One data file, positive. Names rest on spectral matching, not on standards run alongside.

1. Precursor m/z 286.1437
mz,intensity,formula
112.0760,6,C6H10NO+ loss of C11H10O2
115.0543,4,C9H7+ loss of C8H13NO3
135.0441,17,C8H7O2+ loss of C9H13NO
143.0492,4,C10H7O+ loss of C7H13NO2
171.0440,5,C11H7O2+ loss of C6H13NO
173.0597,4,C11H9O2+ loss of C6H11NO
201.0546,100,C12H9O3+ loss of C5H11N
202.0579,16,
240.2320,4,
286.1436,77,C17H20NO3+ precursor
What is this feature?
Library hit: Piperine; C17H19NO3; [M+H]+; O=C(C=CC=Cc1ccc2c(c1)OCO2)N1CCCCC1. (Alkaloids and derivatives). Retention time: 282 s.

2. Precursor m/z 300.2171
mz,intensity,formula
81.0705,10,C6H9+
95.0860,12,C7H11+
97.1016,5,C7H13+
101.0601,10,C5H9O2+ loss of C11H21NO2
111.0443,12,C6H7O2+ loss of C10H23NO2
113.0600,6,C6H9O2+ loss of C10H21NO2
129.0547,11,C6H9O3+ loss of C10H21NO
147.0652,6,C6H11O4+ loss of C10H19N
240.2320,100,
241.2353,8,
Best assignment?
Tentative composition C16H30NO4+. Retention time: 282 s.

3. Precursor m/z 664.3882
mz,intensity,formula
97.1027,27,
107.0871,30,
125.0963,61,C8H13O+
133.1013,37,C10H13+
151.1118,25,C10H15O+
189.1122,58,C9H17O4+
227.1275,100,C12H19O4+
415.2328,28,C21H35O8+
441.2483,36,C23H37O8+
459.2589,26,C23H39O9+
Best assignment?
The ion is C32H58NO13+. Retention time: 285 s.

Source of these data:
Listed for the study as a whole: Homo sapiens, environmental samples
Instrument: Orbitrap (Q-Exactive)
Study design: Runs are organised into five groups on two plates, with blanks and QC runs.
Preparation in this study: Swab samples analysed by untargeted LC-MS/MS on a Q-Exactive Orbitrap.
Material: swab
Repository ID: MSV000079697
